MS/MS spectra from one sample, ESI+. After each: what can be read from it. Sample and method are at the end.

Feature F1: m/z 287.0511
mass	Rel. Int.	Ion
153.019	100.0	C7H5O4+ (C8H6O2 lost)
163.040	70.7	C9H7O3+ (C6H4O3 lost)
145.030	10.1	C9H5O2+ (C6H6O4 lost)
135.045	8.5	C8H7O2+ (C7H4O4 lost)
179.035	5.5	C9H7O4+ (C6H4O2 lost)
117.032	4.6	C8H5O+ (C7H6O5 lost)
164.043	3.6
139.040	3.0
205.048	2.6
111.007	2.3
123.047	2.3
154.021	2.3
187.042	2.1
89.041	2.1
151.040	2.0
271.051	1.7
111.045	1.6
241.048	1.3
68.997	1.1
161.066	1.0
Assignment: Ion formula C15H11O6+; adduct and structure open. Estimated probability 0.99. Elutes at 7.9 min.

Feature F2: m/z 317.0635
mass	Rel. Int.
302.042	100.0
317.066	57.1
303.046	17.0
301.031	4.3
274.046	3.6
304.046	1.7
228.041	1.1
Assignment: Ion formula C16H13O7+; adduct and structure open. Class: Flavonoids. Estimated probability 1.00. Elutes at 8.7 min.

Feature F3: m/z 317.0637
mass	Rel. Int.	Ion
317.066	100.0	precursor
302.043	28.5
153.018	6.3	C7H5O4+ (C9H8O3 lost)
285.041	6.0	C15H9O6+ (CH4O lost)
274.048	5.9
303.044	5.0
257.046	3.1	C14H9O5+ (C2H4O2 lost)
246.045	2.0
273.038	1.7	C14H9O6+ (C2H4O lost)
229.050	1.6	C13H9O4+ (C3H4O3 lost)
261.079	1.5	C14H13O5+ (C2O2 lost)
304.052	1.4
260.028	1.4
165.019	1.3	C8H5O4+ (C8H8O3 lost)
151.041	1.3	C8H7O3+ (C8H6O4 lost)
245.042	1.0
271.059	1.0	C15H11O5+ (CH2O2 lost)
286.041	0.9
201.061	0.9
219.077	0.8
258.053	0.8
177.056	0.7
262.076	0.7
218.054	0.7
163.038	0.7
85.065	0.6
94.036	0.6
301.073	0.6
Assignment: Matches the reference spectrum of Tamarixetin. Formula C16H12O7, ion [M+H]+, structure COc1ccc(-c2oc3cc(O)cc(O)c3c(=O)c2O)cc1O. The spectrum does not separate it from Isorhamnetin (COc1cc(-c2oc3cc(O)cc(O)c3c(=O)c2O)ccc1O). Belongs to Phenylpropanoids and polyketides / Flavonoids. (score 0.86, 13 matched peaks). Elutes at 9.7 min.

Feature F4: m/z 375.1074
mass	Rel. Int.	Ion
153.020	100.0	C7H5O4+
259.060	54.5	C14H11O5+ (C5H8O3 lost)
287.055	27.6	C15H11O6+ (C4H8O2 lost)
305.062	20.6
195.027	18.0	C9H7O5+ (C10H12O3 lost)
71.049	14.6	C4H7O+
231.062	14.1
149.023	13.3	C8H5O3+
154.029	6.7
123.045	6.3	C7H7O2+
260.070	6.3
288.055	5.5
135.045	3.7
151.033	2.3
167.039	2.2
241.047	2.1
111.014	2.0
124.045	2.0
127.038	1.8
203.030	1.8
179.027	1.8
168.035	1.7
150.025	1.7
155.023	1.7
258.045	1.6
173.029	1.6
Assignment: Ion C19H19O8+, likely [M+H]+ of C19H18O8; structure open. Class: Flavonoids. Estimated probability 0.99. Elutes at 10.3 min.

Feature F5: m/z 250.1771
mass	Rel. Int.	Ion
166.123	100.0	C10H16NO+ (C5H8O lost)
96.044	70.2	C5H6NO+ (C10H18O lost)
83.086	43.7	C6H11+ (C9H13NO2 lost)
85.065	21.9	C5H9O+ (C10H15NO lost)
110.061	18.1	C6H8NO+ (C9H16O lost)
150.092	17.2	C9H12NO+ (C6H12O lost)
124.076	13.7	C7H10NO+ (C8H14O lost)
82.029	11.2	C4H4NO+ (C11H20O lost)
167.127	11.0
84.044	8.9	C4H6NO+ (C11H18O lost)
81.070	8.9	C6H9+ (C9H15NO2 lost)
123.117	8.2	C9H15+ (C6H9NO2 lost)
109.102	5.8	C8H13+ (C7H11NO2 lost)
138.129	5.6	C9H16N+ (C6H8O2 lost)
97.049	5.1
57.071	4.1	C4H9+ (C11H15NO2 lost)
82.065	3.5
121.102	3.3
67.055	3.1
84.090	3.1
149.096	2.7
107.085	2.4
93.068	2.4
148.113	2.3
95.087	2.1
151.098	2.0
122.099	2.0
123.080	1.9
Assignment: The ion is best explained as C15H24NO2+. Elutes at 10.4 min.

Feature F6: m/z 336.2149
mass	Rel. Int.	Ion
234.149	100.0	C14H20NO2+ (C5H10O2 lost)
149.096	94.1	C10H13O+ (C9H17NO3 lost)
252.159	62.0	C14H22NO3+ (C5H8O lost)
85.064	54.7	C5H9O+
121.101	49.2	C9H13+
86.060	47.9	C4H8NO+
206.155	45.1	C13H20NO+ (C6H10O3 lost)
98.060	33.3	C5H8NO+
216.138	29.5	C14H18NO+ (C5H12O3 lost)
138.091	22.8	C8H12NO+ (C11H18O3 lost)
235.153	19.0
150.096	17.3
215.143	10.9	C15H19O+ (C4H11NO3 lost)
131.087	10.0	C10H11+
93.070	8.6	C7H9+
164.071	8.2	C9H10NO2+ (C10H20O2 lost)
300.199	8.0	C19H26NO2+ (2 H2O lost)
190.121	7.6
207.153	7.5
124.075	7.4	C7H10NO+
112.074	7.3	C6H10NO+
122.105	6.4
95.084	5.9	C7H11+
217.139	5.9
253.167	5.4
224.162	5.1
123.083	4.5
126.092	4.4	C7H12NO+
Assignment: Ion formula probably C19H30NO4+. Estimated probability 0.54. Elutes at 10.9 min.

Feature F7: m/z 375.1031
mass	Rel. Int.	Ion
259.061	100.0	C14H11O5+ (C5H8O3 lost)
153.019	87.2	C7H5O4+
287.055	45.0	C15H11O6+ (C4H8O2 lost)
231.066	33.8	C13H11O4+ (C6H8O4 lost)
71.049	30.6	C4H7O+
305.067	27.9	C15H13O7+ (C4H6O lost)
149.024	24.6	C8H5O3+
195.029	18.0	C9H7O5+ (C10H12O3 lost)
260.063	16.8
123.045	12.3	C7H7O2+
154.023	7.2
288.058	6.3
167.035	5.7	C8H7O4+
232.070	5.1
306.068	4.9
179.037	4.4
203.033	3.7
150.027	3.3
303.052	3.3
161.024	2.5
196.030	2.3
241.050	2.3
151.045	1.7
127.040	1.4
261.069	1.3
269.043	1.3
111.043	1.3
Assignment: Ion C19H19O8+, likely [M+H]+ of C19H18O8; structure open. Class: Flavonoids. Estimated probability 0.99. Elutes at 10.9 min.

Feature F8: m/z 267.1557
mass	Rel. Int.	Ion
85.065	100.0	C5H9O+ (C10H14O3 lost)
97.065	48.9	C6H9O+ (C9H14O3 lost)
81.070	42.0	C6H9+ (C9H14O4 lost)
165.092	32.3	C10H13O2+ (C5H10O2 lost)
147.081	32.2	C10H11O+ (C5H12O3 lost)
93.070	27.1	C7H9+ (C8H14O4 lost)
121.066	27.1	C8H9O+ (C7H14O3 lost)
119.086	24.7	C9H11+ (C6H12O4 lost)
137.097	23.1	C9H13O+ (C6H10O3 lost)
91.054	17.3	C7H7+ (C8H16O4 lost)
113.025	15.3	C5H5O3+ (C10H18O lost)
83.049	13.4	C5H7O+ (C10H16O3 lost)
95.086	11.9	C7H11+ (C8H12O4 lost)
79.053	11.2	C6H7+ (C9H16O4 lost)
107.087	10.9	C8H11+ (C7H12O4 lost)
175.075	10.8
105.070	10.3	C8H9+ (C7H14O4 lost)
109.103	10.1
109.029	9.9	C6H5O2+ (C9H18O2 lost)
149.062	9.4
81.033	9.1	C5H5O+ (C10H18O3 lost)
135.118	9.0	C10H15+ (C5H8O4 lost)
109.064	8.1	C7H9O+ (C8H14O3 lost)
97.027	8.1	C5H5O2+ (C10H18O2 lost)
57.070	7.8	C4H9+
67.055	6.7	C5H7+
143.085	5.5	C11H11+ (C4H12O4 lost)
69.070	5.3	C5H9+ (C10H14O4 lost)
Assignment: Ion formula C15H23O4+; adduct and structure open. Estimated probability 0.92. Elutes at 11.2 min.

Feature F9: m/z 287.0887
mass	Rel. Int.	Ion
167.034	100.0	C8H7O4+ (C8H8O lost)
147.044	59.6	C9H7O2+ (C7H8O3 lost)
287.093	15.5	precursor
119.051	11.1	C8H7O+ (C8H8O4 lost)
168.039	6.3
148.049	5.9
91.056	2.7	C7H7+ benzyl/tropylium
123.045	2.5	C7H7O2+ (C9H8O3 lost)
107.049	2.1	C7H7O+ (C9H8O4 lost)
165.053	2.0
269.079	2.0
169.035	1.6
67.020	1.1
189.055	1.1
180.061	1.1
196.087	1.1
Assignment: C16H14O5, seen as [M+H]+. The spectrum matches Sakuranetin, COc1cc(O)c2c(c1)OC(c1ccc(O)cc1)CC2=O (MSI level 2). Class: Flavonoids. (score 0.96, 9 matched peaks). Elutes at 11.6 min.

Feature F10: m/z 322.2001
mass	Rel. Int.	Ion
176.106	100.0	C11H14NO+ (C7H14O3 lost)
276.194	26.2	C17H26NO2+ (CH2O2 lost)
136.075	13.5	C8H10NO+ (C10H18O3 lost)
177.113	10.4
222.113	8.5	C12H16NO3+ (C6H12O lost)
192.139	8.2	C12H18NO+ (C6H10O3 lost)
148.111	8.0	C10H14N+ (C8H14O4 lost)
154.123	7.9	C9H16NO+ (C9H12O3 lost)
97.064	7.6	C6H9O+
193.144	6.8	C9H21O4+ (C9H7N lost)
277.197	6.0
248.199	5.1
85.065	4.7	C5H9O+
149.097	3.8
191.147	3.8
108.080	3.7
164.140	3.4
150.100	3.4
83.052	3.3
91.059	3.2
117.072	3.0
276.268	2.9
124.076	2.8
244.063	2.8
200.130	2.7
178.115	2.5
216.147	2.5
121.103	2.3
Assignment: Ion formula C18H28NO4+; adduct and structure open. Estimated probability 0.99. Elutes at 11.7 min.

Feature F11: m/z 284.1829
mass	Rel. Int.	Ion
165.091	100.0	C10H13O2+ (C5H13NO2 lost)
147.080	55.8	C10H11O+ (C5H15NO3 lost)
119.085	30.4	C9H11+ (C6H15NO4 lost)
153.019	22.0	C7H5O4+ (C8H21N lost)
85.064	17.2	C5H9O+ (C10H17NO3 lost)
81.070	16.8	C6H9+
166.092	13.9
161.060	10.2
167.033	9.7
93.070	9.1	C7H9+ (C8H17NO4 lost)
137.096	8.9	C9H13O+ (C6H13NO3 lost)
91.056	6.5	C7H7+ (C8H19NO4 lost)
270.051	5.7
147.043	5.7	C9H7O2+ (C6H19NO2 lost)
109.101	4.8	C8H13+ (C7H13NO4 lost)
120.091	4.3
73.031	4.1
133.062	4.1
231.138	4.0	C15H19O2+ (2 H2O + NH3 lost)
129.068	3.9
242.048	3.8
148.089	3.7
123.081	3.5
79.052	3.0
92.054	2.6
119.049	2.5
123.039	2.5
95.083	2.4
Assignment: Ion C15H26NO4+, likely [M+NH4]+ of C15H22O4; structure open. Estimated probability 0.90. Elutes at 11.8 min.

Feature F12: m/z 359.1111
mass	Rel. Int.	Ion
243.066	100.0	C14H11O4+ (C5H8O3 lost)
153.018	91.8	C7H5O4+
271.060	44.1	C15H11O5+ (C4H8O2 lost)
215.069	42.7	C13H11O3+ (C6H8O4 lost)
71.049	32.6	C4H7O+
149.025	32.5	C8H5O3+
289.071	26.1	C15H13O6+ (C4H6O lost)
244.070	16.3
107.049	16.1	C7H7O+
195.030	13.2	C9H7O5+ (C10H12O2 lost)
272.062	8.3
154.022	7.8
290.076	5.0
216.076	5.0
167.037	3.2
245.074	3.0
150.029	2.9
135.046	2.2
72.051	1.9
119.047	1.8
163.041	1.7
108.050	1.4
196.031	1.2
195.080	1.2
273.064	1.1
171.029	1.0
Assignment: Ion C19H19O7+, likely [M+H]+ of C19H18O7; structure open. Class: Flavonoids. Estimated probability 0.99. Elutes at 11.9 min.

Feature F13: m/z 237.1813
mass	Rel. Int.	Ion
95.086	100.0	C7H11+ (C8H14O2 lost)
81.070	81.1	C6H9+ (C9H16O2 lost)
109.101	70.1	C8H13+ (C7H12O2 lost)
107.087	61.7	C8H11+ (C7H14O2 lost)
67.055	55.5	C5H7+ (C10H18O2 lost)
93.071	47.1	C7H9+ (C8H16O2 lost)
121.100	20.3	C9H13+ (C6H12O2 lost)
79.056	19.3	C6H7+ (C9H18O2 lost)
159.118	16.4	C12H15+ (C3H10O2 lost)
82.073	14.4
163.145	13.0
161.135	12.8
97.100	11.5	C7H13+ (C8H12O2 lost)
192.138	10.8
119.087	9.7	C9H11+ (C6H14O2 lost)
162.152	9.4
164.141	9.4
108.087	9.3
135.118	8.3	C10H15+ (C5H10O2 lost)
123.117	8.2	C9H15+ (C6H10O2 lost)
201.167	7.5
83.084	7.3	C6H11+ (C9H14O2 lost)
133.097	6.9
91.057	6.8
131.081	6.7
71.055	6.5
192.225	6.4
163.117	6.1
Assignment: Ion formula C15H25O2+; adduct and structure open. Estimated probability 1.00. Elutes at 11.9 min.

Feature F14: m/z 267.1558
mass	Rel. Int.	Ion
85.064	100.0	C5H9O+ (C10H14O3 lost)
81.069	64.1	C6H9+ (C9H14O4 lost)
97.065	57.9	C6H9O+ (C9H14O3 lost)
93.069	30.9	C7H9+ (C8H14O4 lost)
113.024	29.9	C5H5O3+ (C10H18O lost)
121.066	27.9	C8H9O+ (C7H14O3 lost)
147.080	23.6	C10H11O+ (C5H12O3 lost)
119.086	19.4	C9H11+ (C6H12O4 lost)
83.049	17.9	C5H7O+ (C10H16O3 lost)
91.055	17.9	C7H7+ (C8H16O4 lost)
137.095	14.2	C9H13O+ (C6H10O3 lost)
149.061	13.1	C9H9O2+ (C6H14O2 lost)
175.079	12.7
165.089	12.3
137.134	10.8	C10H17+ (C5H6O4 lost)
107.086	10.5	C8H11+ (C7H12O4 lost)
105.069	9.6	C8H9+ (C7H14O4 lost)
81.034	9.3	C5H5O+ (C10H18O3 lost)
135.118	8.9	C10H15+ (C5H8O4 lost)
95.085	8.9	C7H11+ (C8H12O4 lost)
231.134	8.6
97.028	8.4	C5H5O2+ (C10H18O2 lost)
109.029	7.8	C6H5O2+ (C9H18O2 lost)
79.055	7.7	C6H7+ (C9H16O4 lost)
125.097	7.2	C8H13O+ (C7H10O3 lost)
67.053	6.7	C5H7+
151.111	6.6	C10H15O+ (C5H8O3 lost)
57.070	6.1	C4H9+
Assignment: Ion formula C15H23O4+; adduct and structure open. Estimated probability 0.92. Elutes at 11.9 min.

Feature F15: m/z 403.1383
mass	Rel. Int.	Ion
153.018	100.0	C7H5O4+
259.059	59.1	C14H11O5+ (C7H12O3 lost)
71.085	57.0	C5H11+
99.081	54.8	C6H11O+
305.070	39.3	C15H13O7+ (C6H10O lost)
287.060	32.5
195.031	25.0	C9H7O5+
260.063	17.1
231.068	14.7	C13H11O4+ (C8H12O4 lost)
149.026	12.2
154.022	11.8
167.032	7.6	C8H7O4+
123.047	7.0
97.067	6.5
288.062	5.9
306.064	4.6
196.038	4.4
203.034	4.0	C11H7O4+
179.028	3.7
232.076	3.3
260.105	3.2
98.070	2.5
70.071	2.3
204.065	2.3
Assignment: Ion C21H23O8+, likely [M+H]+ of C21H22O8; structure open. Class: Flavonoids. Estimated probability 0.96. Elutes at 12.3 min.
Candidates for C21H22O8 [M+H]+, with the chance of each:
- CCCCCC(=O)OC1C(=O)c2c(O)cc(O)cc2OC1c1ccc(O)c(O)c1 (in silico): 18%
- none of these: 82%

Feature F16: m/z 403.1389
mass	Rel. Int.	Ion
259.061	100.0	C14H11O5+ (C7H12O3 lost)
153.019	74.9	C7H5O4+
99.081	66.4	C6H11O+
71.086	53.2	C5H11+
287.055	50.2	C15H11O6+ (C6H12O2 lost)
305.066	44.0	C15H13O7+ (C6H10O lost)
231.067	23.9	C13H11O4+ (C8H12O4 lost)
149.024	22.2	C8H5O3+
195.030	18.8	C9H7O5+
260.063	15.6
123.044	10.5	C7H7O2+
288.061	8.0
306.070	7.3
100.085	5.0
72.089	4.4
167.035	4.4	C8H7O4+
154.024	4.3
179.034	3.9
203.037	3.8
232.069	3.8
196.031	3.1
150.028	2.1
241.051	2.0
155.023	1.5
261.066	1.5
127.039	1.4
81.070	1.4
161.022	1.3
Assignment: Ion C21H23O8+, likely [M+H]+ of C21H22O8; structure open. Class: Flavonoids. Estimated probability 0.97. Elutes at 12.8 min.
Candidates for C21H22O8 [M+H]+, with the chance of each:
- CCCCCC(=O)OC1C(=O)c2c(O)cc(O)cc2OC1c1ccc(O)c(O)c1 (in silico): 18%
- none of these: 82%

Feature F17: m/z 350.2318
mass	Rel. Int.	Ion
220.170	100.0	C14H22NO+ (C6H10O3 lost)
266.173	24.6	C15H24NO3+ (C5H8O lost)
221.175	12.1
85.064	11.7	C5H9O+
150.090	8.0	C9H12NO+
267.185	3.4
238.180	3.0
304.226	2.8
192.171	2.3
135.082	2.3
83.084	2.2
222.178	1.9
110.122	1.8
98.122	1.7
105.073	1.6
118.085	1.6
Assignment: Ion formula probably C20H32NO4+. Estimated probability 0.75. Elutes at 12.9 min.

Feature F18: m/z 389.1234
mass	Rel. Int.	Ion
273.076	100.0	C15H13O5+ (C5H8O3 lost)
167.035	78.2	C8H7O4+
301.069	35.9	C16H13O6+ (C4H8O2 lost)
245.083	34.9	C14H13O4+ (C6H8O4 lost)
163.038	29.1	C9H7O3+
319.080	25.5	C16H15O7+ (C4H6O lost)
274.081	18.4
71.049	17.8	C4H7O+
209.048	15.5
168.036	11.8
181.048	7.7	C9H9O4+
123.044	7.1	C7H7O2+
320.084	5.7
302.076	5.6
179.033	4.6	C9H7O4+
275.082	4.4
141.051	4.3
161.031	3.3
151.033	3.1
246.080	3.0
376.262	2.4
255.059	2.4
164.046	2.3
81.083	2.2
210.048	2.2
203.033	2.2
255.133	2.0
270.046	1.9
Assignment: Ion C20H21O8+, likely [M+H]+ of C20H20O8; structure open. Class: Flavonoids. Estimated probability 0.95. Elutes at 12.9 min.
Candidates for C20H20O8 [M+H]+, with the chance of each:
- CCCC(=O)OC1C(=O)c2c(O)cc(OC)cc2OC1c1ccc(O)c(O)c1 (in silico): 7%
- COc1cc(O)c2c(c1)OC(c1ccc(O)c(O)c1)C(OC(=O)C(C)C)C2=O (in silico): 5%
- none of these: 88%

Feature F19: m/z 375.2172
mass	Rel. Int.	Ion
95.049	100.0	C6H7O+
201.129	82.5	C14H17O+ (C8H14O4 lost)
83.049	63.4	C5H7O+
67.054	28.7	C5H7+
315.194	28.3	C20H27O3+ (C2H4O2 lost)
302.185	19.5
297.183	17.1	C20H25O2+ (C2H6O3 lost)
292.197	16.2
95.084	15.5	C7H11+
173.139	15.3
119.084	15.2	C9H11+
191.145	14.7	C13H19O+ (C9H12O4 lost)
147.133	13.6
121.069	12.9
177.122	12.3
269.187	11.2
302.234	10.9
293.186	10.8
149.098	10.6	C10H13O+
316.197	10.6
192.147	10.1
333.205	9.0	C20H29O4+ (C2H2O lost)
113.096	8.5	C7H13O+
175.150	8.5	C13H19+
241.222	8.5
121.099	8.1
149.134	8.1	C11H17+
193.119	7.9
Assignment: Ion formula probably C22H31O5+. Class: Prenol lipids. May be an in-source fragment. Estimated probability 0.89. Elutes at 13.2 min.

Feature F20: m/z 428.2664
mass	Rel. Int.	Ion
201.130	100.0	C14H17O+
191.143	87.7	C13H19O+
113.096	70.9	C7H13O+
297.176	70.8
95.049	53.8	C6H7O+
219.141	50.6	C14H19O2+
375.218	47.0	C22H31O5+ (2 H2O + NH3 lost)
175.148	45.9	C13H19+
315.200	36.5	C20H27O3+ (C2H11NO4 lost)
237.151	36.2	C14H21O3+ (C8H17NO4 lost)
133.101	24.3	C10H13+
119.088	22.3	C9H11+
241.193	20.5
269.187	19.5
173.134	18.2	C13H17+
209.161	17.5
202.130	16.2
255.156	16.0
95.088	15.8
287.201	15.4	C19H27O2+ (C3H11NO5 lost)
298.177	15.3
203.148	15.1
333.205	15.1	C20H29O4+ (C2H9NO3 lost)
231.143	14.4
177.125	14.0
316.196	13.3
83.050	12.8	C5H7O+
137.055	12.4
Assignment: Ion formula C22H38NO7+; adduct and structure open. Class: Prenol lipids. Estimated probability 1.00. Elutes at 13.2 min.

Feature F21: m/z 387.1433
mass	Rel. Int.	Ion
243.068	100.0	C14H11O4+ (C7H12O3 lost)
153.019	83.0	C7H5O4+
99.081	79.3	C6H11O+
71.085	61.2	C5H11+
271.060	53.9	C15H11O5+ (C6H12O2 lost)
289.071	42.5	C15H13O6+ (C6H10O lost)
215.070	39.1	C13H11O3+ (C8H12O4 lost)
149.024	27.2	C8H5O3+
244.071	18.3
107.050	14.6	C7H7O+
195.028	11.8	C9H7O5+ (C12H16O2 lost)
272.062	9.5
154.021	5.6
290.073	5.2
72.089	4.7
100.084	3.7
216.075	3.5
167.027	1.9
150.025	1.8
289.017	1.7
73.037	1.6
135.165	1.6
163.034	1.5
127.039	1.5
242.062	1.5
121.027	1.3
110.112	1.3
139.043	1.3
Assignment: Ion C21H23O7+, likely [M+H]+ of C21H22O7; structure open. Class: Flavonoids. Estimated probability 0.98. Elutes at 13.8 min.

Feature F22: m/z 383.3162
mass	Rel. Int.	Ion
95.086	100.0	C7H11+
81.071	71.2	C6H9+
109.102	63.2	C8H13+
83.085	57.0	C6H11+
69.070	52.4	C5H9+
121.101	47.1	C9H13+
291.273	39.9
123.116	33.5	C9H15+
79.054	31.7	C6H7+
273.258	31.7	C20H33+ (C3H10O4 lost)
97.102	31.4	C7H13+
135.119	30.2
67.054	29.9	C5H7+
161.133	28.8	C12H17+
107.087	27.7	C8H11+
93.071	27.2	C7H9+
149.133	23.2	C11H17+
365.308	18.9	C23H41O3+ (H2O lost)
133.102	18.6	C10H13+
137.131	14.4	C10H17+
97.069	14.3
91.055	12.7	C7H7+
103.041	12.5
147.117	12.3	C11H15+
175.145	12.3
191.192	12.2
111.116	11.8	C8H15+
274.266	11.7
Assignment: Ion formula C23H43O4+; adduct and structure open. Estimated probability 1.00. Elutes at 13.9 min.

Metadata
Source: Myoporum bateae
Instrument: micrOTOF-Q II
Preparation in this study: Leaf material extracted (weight normalised), 50% acetonitrile extract, LC-MS/MS on micrOTOF-Q II, used for feature-based molecular networking.
This injection: phylogenetic clade: ag; material: leaf extract; setting: southeastern temperate
Study: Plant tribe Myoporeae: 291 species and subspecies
